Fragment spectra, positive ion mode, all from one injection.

Spectrum(spectrum_id=1, selected_ion_mz=167.0700, precursor_charge="1+", msms=[(66.0493, 2), (77.0394, 3), (78.0467, 21), (92.0262, 2), (94.0415, 10), (95.0492, 8, "C6H7O+"), (105.0185, 2), (105.0370, 14), (106.0417, 15, "C7H6O+•"), (109.0275, 4), (121.0267, 7), (122.0358, 46, "C7H6O2+•"), (123.0440, 100, "C7H7O2+"), (124.0509, 16, "C7H8O2+•"), (134.0360, 10), (135.0420, 2), (137.0234, 5), (138.0275, 3), (150.0289, 2), (151.0390, 34, "C8H7O3+"), (152.0454, 9), (167.0691, 40, "precursor")])
Call: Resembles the [M+H]+ spectrum of 4-Allylpyrocatechol (C=CCc1ccc(O)c(O)c1, m/z 151.0754); the precursor differs by +O. Ion C9H11O3+, neutral C9H10O3. The link is tentative. Retention time: 3.5 min.

Spectrum(spectrum_id=2, selected_ion_mz=336.1924, precursor_charge="1+", msms=[(86.0970, 6, "C5H12N+"), (103.0521, 2), (119.0918, 2), (120.0806, 100, "C8H10N+"), (121.0819, 7), (130.0636, 2), (132.1000, 5), (159.0934, 2), (177.1031, 15), (180.1000, 5), (181.1056, 3), (189.1235, 2), (234.0744, 2), (238.1441, 15, "C13H20NO3+"), (253.1667, 2)])
Call: Likely formula C17H25N3O4 ([M+H]+, ion C17H26N3O4+). Retention time: 3.8 min.
Structure candidates for C17H25N3O4 [M+H]+, most likely first: Gly-Phe-Leu, CC(C)CC(NC(=O)C(Cc1ccccc1)NC(=O)CN)C(=O)O: 20%; Gly-Phe-Ile, CCC(C)C(NC(=O)C(Cc1ccccc1)NC(=O)CN)C(=O)O: 6%; Phe-Gly-Leu, CC(C)CC(NC(=O)CNC(=O)C(N)Cc1ccccc1)C(=O)O: 3%; none of these: 71%

Spectrum(spectrum_id=3, selected_ion_mz=243.1339, precursor_charge="1+", msms=[(84.0443, 100, "C4H6NO+"), (84.0806, 6, "C5H10N+"), (85.0465, 6), (86.0968, 84, "C5H12N+"), (87.0955, 5), (110.0736, 5), (112.0865, 5), (129.1022, 7), (132.1012, 29, "C6H14NO2+"), (133.1036, 6), (152.1063, 5, "C9H14NO+"), (183.1477, 7), (197.1270, 14)])
Call: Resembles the [M+H]+ spectrum of Pyroglutamylvaline (CC(C)C(NC(=O)C1CCC(=O)N1)C(=O)O, m/z 229.1183); the precursor differs by +CH2. Ion C11H19N2O4+, neutral C11H18N2O4. Most simply one more CH2 (methylated form or homolog), position undetermined. The formula is firmer than the structure. Retention time: 2.9 min.

Spectrum(spectrum_id=4, selected_ion_mz=252.1097, precursor_charge="1+", msms=[(110.0348, 3), (134.0372, 3), (135.0298, 16, "C5H3N4O+"), (136.0201, 2), (136.0497, 2), (151.0537, 4), (152.0474, 3), (153.0410, 16, "C5H5N4O2+"), (161.0434, 6), (178.0723, 100, "C7H8N5O+"), (179.0577, 11), (192.0873, 3), (252.1077, 2, "precursor")])
Call: Likely formula C10H13N5O3 ([M+H]+, ion C10H14N5O3+). Retention time: 1.8 min.

Spectrum(spectrum_id=5, selected_ion_mz=552.3384, precursor_charge="1+", msms=[(70.0648, 4), (86.0970, 5, "C5H12N+"), (126.0532, 2), (129.1015, 2), (132.0648, 7, "C5H10NO3+"), (183.1489, 17, "C10H19N2O+"), (199.1789, 2), (211.1438, 26, "C11H19N2O2+"), (212.1456, 3), (213.1248, 3), (213.1577, 2), (229.1180, 100, "C10H17N2O4+"), (230.1214, 9), (231.1225, 2), (306.2162, 6, "C17H28N3O2+"), (324.2280, 4), (342.2036, 3), (421.2804, 4), (422.2865, 2), (439.2515, 2), (471.2296, 1), (552.3407, 12, "precursor")])
Call: Likely formula C27H45N5O7 ([M+H]+, ion C27H46N5O7+). Likely class: Polypeptides. Retention time: 3.7 min.

Spectrum(spectrum_id=6, selected_ion_mz=292.1286, precursor_charge="1+", msms=[(84.0461, 7), (86.0972, 4, "C5H12N+"), (91.0540, 11, "C7H7+"), (103.0549, 5, "C8H7+"), (107.0505, 4), (110.0739, 5), (119.0145, 4), (119.0485, 27, "C8H7O+"), (120.0805, 51, "C8H10N+"), (121.0660, 4), (130.0654, 5, "C9H8N+"), (132.0812, 4, "C9H10N+"), (136.0760, 100, "C8H10NO+"), (144.0802, 4), (146.0622, 25), (147.0620, 9), (159.0939, 7), (166.0855, 10, "C9H12NO2+"), (186.0899, 10), (188.0707, 59, "C11H10NO2+"), (189.0722, 4), (232.0905, 6)])
Call: Composition C14H18N3O4+; not identified further. Likely class: Carboxylic acids and derivatives. Retention time: 1.5 min.
Structure candidates for C14H17N3O4 [M+H]+, most likely first: NC(CO)C(=O)NC(Cc1c[nH]c2ccccc12)C(=O)O: 30%; Trp-Ser, NC(Cc1c[nH]c2ccccc12)C(=O)NC(CO)C(=O)O: 3%; none of these: 67%

Spectrum(spectrum_id=7, selected_ion_mz=302.2073, precursor_charge="1+", msms=[(69.0699, 2), (70.0652, 3), (84.0436, 2), (86.0967, 100, "C5H12N+"), (87.0863, 2), (87.1010, 8), (110.0701, 5), (130.0644, 3), (132.1014, 36, "C6H14NO2+"), (133.1058, 3), (143.1174, 60, "C7H15N2O+"), (144.1203, 5), (171.1108, 5), (189.1229, 15, "C8H17N2O3+"), (190.1265, 4), (254.1033, 4)])
Call: Likely formula C14H27N3O4 ([M+H]+, ion C14H28N3O4+). Retention time: 3.5 min.
Structure candidates for C14H27N3O4 [M+H]+, most likely first: Gly-Ile-Ile, CCC(C)C(NC(=O)C(NC(=O)CN)C(C)CC)C(=O)O: 17%; Gly-Leu-Ile, CCC(C)C(NC(=O)C(CC(C)C)NC(=O)CN)C(=O)O: 5%; Gly-Ile-Leu, CCC(C)C(NC(=O)CN)C(=O)NC(CC(C)C)C(=O)O: 4%; none of these: 74%

Spectrum(spectrum_id=8, selected_ion_mz=330.1814, precursor_charge="1+", msms=[(86.0971, 2), (113.1069, 9, "C6H13N2+"), (114.1119, 2), (129.0697, 1), (130.0620, 2), (141.1015, 14, "C7H13N2O+"), (142.1063, 2), (143.0713, 2), (144.0315, 2), (144.0805, 100, "C10H10N+"), (145.0829, 10), (149.0616, 3), (154.0649, 7, "C11H8N+"), (155.0639, 1), (156.0796, 12, "C11H10N+"), (157.0851, 2), (167.0722, 3), (170.0584, 4), (171.0923, 17, "C11H11N2+"), (173.1052, 2), (182.0608, 9), (313.1546, 3)])
Call: Likely formula C18H23N3O3 ([M+H]+, ion C18H24N3O3+). Likely class: Carboxylic acids and derivatives. Retention time: 4.0 min.
Structure candidates for C18H23N3O3 [M+H]+, most likely first: CC(C)CC(NC(=O)C1Cc2c([nH]c3ccccc23)CN1)C(=O)O (in silico): 10%; CCC(C)C(NC(=O)C1Cc2c([nH]c3ccccc23)CN1)C(=O)O (in silico): 3%; none of these: 87%

Spectrum(spectrum_id=9, selected_ion_mz=330.2387, precursor_charge="1+", msms=[(70.0660, 10, "C4H8N+"), (72.0820, 8), (86.0966, 24, "C5H12N+"), (91.0549, 9, "C7H7+"), (110.0732, 5), (119.0481, 15, "C8H7O+"), (120.0802, 11, "C8H10N+"), (129.1025, 5, "C6H13N2O+"), (132.1024, 4), (136.0751, 100, "C8H10NO+"), (137.0786, 13), (146.0601, 3), (149.0593, 4), (166.0874, 3), (169.1343, 21), (173.1285, 3), (185.1651, 23, "C10H21N2O+"), (187.1437, 3), (226.0424, 5), (231.1689, 3), (233.1504, 3), (283.0630, 3)])
Call: Likely formula C16H31N3O4 ([M+H]+, ion C16H32N3O4+). Retention time: 3.1 min.

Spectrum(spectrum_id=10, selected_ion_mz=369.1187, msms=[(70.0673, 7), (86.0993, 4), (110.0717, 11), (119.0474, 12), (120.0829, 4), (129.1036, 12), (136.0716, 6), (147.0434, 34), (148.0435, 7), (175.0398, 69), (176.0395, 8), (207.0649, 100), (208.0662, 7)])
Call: Not annotated. Retention time: 2.8 min.

Spectrum(spectrum_id=11, selected_ion_mz=366.2028, precursor_charge="1+", msms=[(74.0598, 9, "C3H8NO+"), (84.0783, 9), (86.0966, 11, "C5H12N+"), (101.0722, 11), (110.0711, 29, "C5H8N3+"), (120.0824, 14), (128.1053, 18), (129.1022, 35, "C6H13N2O+"), (130.0661, 12), (132.0794, 10), (136.0760, 15, "C8H10NO+"), (144.0784, 11), (147.0461, 7), (155.1160, 7), (159.0902, 21), (166.0858, 10, "C9H12NO2+"), (170.0578, 11, "C8H10O4+•"), (173.1280, 100, "C8H17N2O2+"), (174.1322, 13), (175.0386, 15, "C10H7O3+"), (207.0646, 34, "C11H11O4+"), (221.1050, 8)])
Call: Likely formula C18H27N3O5 ([M+H]+, ion C18H28N3O5+). Retention time: 3.2 min.

Spectrum(spectrum_id=12, selected_ion_mz=346.1981, precursor_charge="1+", msms=[(72.0805, 10, "C4H10N+"), (86.0967, 24, "C5H12N+"), (110.0720, 19, "C5H8N3+"), (127.0856, 15, "C6H11N2O+"), (129.1002, 8), (141.1015, 16, "C7H13N2O+"), (142.0864, 40, "C7H12NO2+"), (146.0610, 5), (152.0700, 17, "C8H10NO2+"), (155.1184, 7, "C8H15N2O+"), (156.1060, 7), (166.0867, 13, "C9H12NO2+"), (169.0971, 20, "C8H13N2O2+"), (174.0551, 11, "C10H8NO2+"), (186.1268, 8, "C13H16N+"), (187.1073, 100, "C8H15N2O3+"), (188.0693, 14), (188.1104, 6), (201.1249, 15, "C12H15N3+•"), (212.0931, 10), (215.1056, 9, "C14H15O2+"), (246.1440, 6, "C10H20N3O4+")])
Call: Likely formula C15H27N3O6 ([M+H]+, ion C15H28N3O6+). Retention time: 2.9 min.

Spectrum(spectrum_id=13, selected_ion_mz=482.2974, precursor_charge="1+", msms=[(70.0659, 5, "C4H8N+"), (84.0439, 6, "C4H6NO+"), (86.0964, 6, "C5H12N+"), (110.0705, 11, "C5H8N3+"), (116.0710, 13, "C5H10NO2+"), (120.0789, 10), (129.1034, 17), (132.1004, 11), (136.0718, 6, "C3H10N3O3+"), (141.1027, 7, "C7H13N2O+"), (147.0791, 5), (169.0985, 14), (171.1510, 16), (173.0833, 5), (197.1299, 10), (199.1435, 18, "C10H19N2O2+"), (213.1237, 100, "C10H17N2O3+"), (214.1251, 17), (243.1330, 7, "C11H19N2O4+"), (284.1611, 7)])
Call: Likely formula C23H39N5O6 ([M+H]+, ion C23H40N5O6+). Retention time: 3.0 min.
Structure candidates for C23H39N5O6 [M+H]+, most likely first: CC(NC(=O)C(NC(=O)C(N)C(C)C)C(C)C)C(=O)N1CCCC1C(=O)N1CCCC1C(=O)O (in silico): 19%; none of these: 81%

Spectrum(spectrum_id=14, selected_ion_mz=441.3082, precursor_charge="1+", msms=[(70.0658, 7, "C4H8N+"), (72.0789, 5), (84.0818, 6), (86.0962, 30, "C5H12N+"), (110.0688, 10), (116.0701, 36, "C5H10NO2+"), (120.0808, 7, "C8H10N+"), (129.1019, 11, "C6H13N2O+"), (132.0965, 6), (136.0767, 13), (144.0814, 8, "C10H10N+"), (160.0741, 6), (185.1649, 100, "C10H21N2O+"), (186.1706, 13), (197.1300, 6), (213.1595, 52, "C11H21N2O2+"), (214.1650, 8), (215.1400, 10), (227.1793, 8, "C17H23+"), (229.1554, 52), (230.1574, 10), (326.2130, 5)])
Call: Likely formula C22H40N4O5 ([M+H]+, ion C22H41N4O5+). Retention time: 3.9 min.

Spectrum(spectrum_id=15, selected_ion_mz=338.1236, precursor_charge="1+", msms=[(117.0553, 12, "C5H9O3+"), (118.0621, 4), (128.0501, 9, "C9H6N+"), (129.0547, 5, "C6H9O3+"), (130.0650, 100, "C9H8N+"), (131.0690, 16), (132.0445, 9, "C8H6NO+"), (142.0663, 4), (145.0522, 34, "C9H7NO+•"), (146.0606, 15, "C9H8NO+"), (158.0597, 12, "C10H8NO+"), (159.0665, 4), (160.0755, 98, "C10H10NO+"), (161.0553, 3), (161.0801, 8), (168.0811, 3), (170.0576, 5), (188.0691, 5), (196.0745, 4), (204.0676, 6), (214.0526, 4), (307.1035, 4)])
Call: Likely formula C16H19NO7 ([M+H]+, ion C16H20NO7+). Retention time: 4.1 min.

Spectrum(spectrum_id=16, selected_ion_mz=425.1935, precursor_charge="1+", msms=[(84.0797, 9, "C5H10N+"), (110.0721, 13), (116.0720, 21), (120.0800, 21, "C8H10N+"), (129.1023, 24, "C6H13N2O+"), (136.0739, 23), (198.0915, 15, "C13H12NO+"), (202.0839, 9), (213.1233, 14, "C10H17N2O3+"), (214.1286, 9), (242.1000, 7), (246.1136, 18), (247.1166, 9), (263.1385, 16, "C14H19N2O3+"), (264.1233, 100, "C14H18NO4+"), (265.1295, 16), (282.1385, 7), (341.1490, 58, "C19H21N2O4+"), (342.1517, 14), (389.1709, 49, "C20H25N2O6+"), (390.1736, 12), (407.1776, 7)])
Call: Likely formula C20H28N2O8 ([M+H]+, ion C20H29N2O8+). Likely class: Carboxylic acids and derivatives. Retention time: 3.1 min.
Structure candidates for C20H28N2O8 [M+H]+, most likely first: O=C(CNC(Cc1ccccc1)C(=O)N1CCCC1C(=O)O)C(O)C(O)C(O)CO (in silico): 19%; O=C(O)C1CCCN1C(=O)C(Cc1ccccc1)NCC1(O)OC(CO)C(O)C1O (in silico): 4%; none of these: 77%

Spectrum(spectrum_id=17, selected_ion_mz=231.1699, precursor_charge="1+", msms=[(70.0660, 30), (72.0813, 66, "C4H10N+"), (73.0858, 5), (86.0970, 62, "C5H12N+"), (87.1007, 5), (116.0703, 100, "C5H10NO2+"), (117.0741, 9), (132.1000, 8)])
Call: Likely formula C11H22N2O3 ([M+H]+, ion C11H23N2O3+). Retention time: 1.2 min.

Spectrum(spectrum_id=18, selected_ion_mz=318.2023, precursor_charge="1+", msms=[(70.0652, 5, "C4H8N+"), (72.0817, 21), (86.0972, 34, "C5H12N+"), (114.0927, 9), (116.0685, 10), (129.1023, 6, "C6H13N2O+"), (144.0436, 100, "C9H6NO+"), (145.0468, 13), (158.0934, 7), (159.1122, 47, "C7H15N2O2+"), (171.1497, 7, "C9H19N2O+"), (173.1289, 39, "C8H17N2O2+"), (174.1309, 8), (175.1194, 18), (199.1827, 5)])
Call: Likely formula C14H27N3O5 ([M+H]+, ion C14H28N3O5+). Retention time: 2.2 min.

Spectrum(spectrum_id=19, selected_ion_mz=304.1660, precursor_charge="1+", msms=[(72.0812, 9, "C4H10N+"), (86.0971, 10, "C5H12N+"), (110.0723, 5), (118.0658, 9, "C8H8N+"), (120.0812, 5, "C8H10N+"), (130.0646, 59, "C9H8N+"), (132.0807, 17, "C9H10N+"), (143.0722, 5), (144.0811, 14, "C10H10N+"), (146.0601, 41, "C9H8NO+"), (147.0645, 5), (156.0805, 4, "C11H10N+"), (158.0607, 12, "C10H8NO+"), (159.0909, 40, "C10H11N2+"), (160.0760, 6, "C10H10NO+"), (160.0964, 4), (170.0580, 8), (172.0751, 5, "C11H10NO+"), (188.0701, 100, "C11H10NO2+"), (189.0743, 11), (205.0963, 9, "C11H13N2O2+"), (244.0951, 6)])
Call: Composition C16H22N3O3+; not identified further. Likely class: Carboxylic acids and derivatives. Retention time: 2.9 min.

Spectrum(spectrum_id=20, selected_ion_mz=304.1866, precursor_charge="1+", msms=[(72.0824, 11), (86.0969, 30, "C5H12N+"), (88.0383, 7, "C3H6NO2+"), (110.0731, 9), (114.0915, 16, "C6H12NO+"), (116.0679, 7), (129.1015, 9, "C6H13N2O+"), (132.1023, 13, "C6H14NO2+"), (136.0742, 4), (143.1181, 8, "C7H15N2O+"), (144.0802, 28, "C10H10N+"), (145.0613, 11, "C5H9N2O3+"), (145.0948, 8), (146.0595, 5, "C9H8NO+"), (146.1009, 7), (159.1126, 100, "C7H15N2O2+"), (160.1160, 7), (185.1652, 13, "C10H21N2O+"), (188.0758, 8), (189.1233, 9, "C8H17N2O3+"), (203.1374, 7), (215.0809, 5)])
Call: Likely formula C13H25N3O5 ([M+H]+, ion C13H26N3O5+). Retention time: 0.9 min.

Spectrum(spectrum_id=21, selected_ion_mz=342.2389, precursor_charge="1+", msms=[(70.0666, 16), (72.0824, 11), (86.0965, 100, "C5H12N+"), (87.0999, 5), (110.0709, 3), (116.0710, 11, "C5H10NO2+"), (120.0798, 4, "C8H10N+"), (129.1013, 4, "C6H13N2O+"), (132.1020, 8, "C6H14NO2+"), (152.0600, 3), (169.1348, 4), (183.1506, 18), (185.1646, 70, "C10H21N2O+"), (187.1454, 4), (197.1265, 4), (199.1779, 8), (213.1609, 5), (229.1519, 6), (231.1718, 12, "C14H21N3+•"), (233.1515, 5), (245.1838, 12), (338.1505, 3)])
Call: Likely formula C17H31N3O4 ([M+H]+, ion C17H32N3O4+). Retention time: 3.6 min.

Spectrum(spectrum_id=22, selected_ion_mz=318.2017, precursor_charge="1+", msms=[(70.0665, 5), (74.0611, 5), (84.0432, 9), (86.0973, 10), (101.0715, 13, "C4H9N2O+"), (102.0555, 8, "C4H8NO2+"), (114.0542, 4, "C5H8NO2+"), (116.0700, 16, "C5H10NO2+"), (128.1061, 19, "C7H14NO+"), (129.1030, 11, "C6H13N2O+"), (130.0674, 5), (132.1006, 21), (141.0659, 22, "C6H9N2O2+"), (143.0791, 4), (143.1185, 4, "C7H15N2O+"), (144.0805, 4, "C10H10N+"), (159.0760, 18, "C6H11N2O3+"), (161.0932, 8), (173.1285, 100, "C8H17N2O2+"), (174.1306, 12), (187.0721, 5), (219.1320, 8)])
Call: Likely formula C14H27N3O5 ([M+H]+, ion C14H28N3O5+). Likely class: Polypeptides. Retention time: 0.9 min.
Structure candidates for C14H27N3O5 [M+H]+, most likely first: Thr-Val-Val, CC(C)C(NC(=O)C(NC(=O)C(N)C(C)O)C(C)C)C(=O)O: 15%; Ser-Leu-Val, CC(C)CC(NC(=O)C(N)CO)C(=O)NC(C(=O)O)C(C)C: 3%; none of these: 82%

Spectrum(spectrum_id=23, selected_ion_mz=279.1703, precursor_charge="1+", msms=[(69.0713, 6), (84.0442, 3, "C4H6NO+"), (85.0503, 1), (86.0968, 100, "C5H12N+"), (87.1014, 6), (103.0538, 2), (110.0710, 3), (120.0804, 73, "C8H10N+"), (121.0831, 8), (129.1006, 4), (130.0646, 10), (131.0491, 3), (135.0289, 1), (146.0609, 1), (149.0583, 2), (152.0569, 17), (153.0353, 1), (166.0856, 11, "C9H12NO2+")])
Call: Formula C15H22N2O3, ion [M+H]+. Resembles H-Leu-Phe-OH (CC(C)CC(N)C(=O)NC(Cc1ccccc1)C(=O)O) but not peak for peak; possibly an isomer. Retention time: 3.3 min.

Spectrum(spectrum_id=24, selected_ion_mz=332.2184, precursor_charge="1+", msms=[(74.0619, 7), (86.0967, 9, "C5H12N+"), (101.0719, 8), (112.1119, 3), (120.0813, 4, "C8H10N+"), (128.1068, 23, "C7H14NO+"), (129.1039, 4), (132.1027, 4), (146.0597, 4), (149.0611, 11), (173.1281, 100, "C8H17N2O2+"), (174.1319, 11), (187.1423, 10), (201.1222, 4), (231.1740, 4)])
Call: Likely formula C15H29N3O5 ([M+H]+, ion C15H30N3O5+). Likely class: Carboxylic acids and derivatives. Retention time: 2.6 min.

Spectrum(spectrum_id=25, selected_ion_mz=308.1129, precursor_charge="1+", msms=[(118.0649, 8, "C8H8N+"), (129.1012, 2), (130.0648, 100, "C9H8N+"), (131.0683, 11), (132.0788, 3), (144.0825, 4), (154.0644, 2), (156.0802, 4, "C11H10N+"), (158.0604, 10, "C10H8NO+"), (159.0645, 2), (160.0753, 7, "C10H10NO+"), (168.0816, 4), (170.0595, 4), (170.0939, 4), (172.0770, 6), (173.0767, 2), (180.0785, 2), (184.0761, 4, "C12H10NO+"), (198.0907, 3), (226.0841, 2), (244.0972, 15, "C14H14NO3+"), (262.1080, 5)])
Call: Likely formula C15H17NO6 ([M+H]+, ion C15H18NO6+). Retention time: 2.9 min.

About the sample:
Source given for the study: food metagenome
Acquired on: maXis
Method: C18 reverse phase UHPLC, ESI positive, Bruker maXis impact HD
Setting: solid material, frozen
Extract: ethanol-water (19:1)
Food category: food_source_plant
Material: Cabbage_red_raw
Data set: GFOP - Food - Beverage - Data set 1
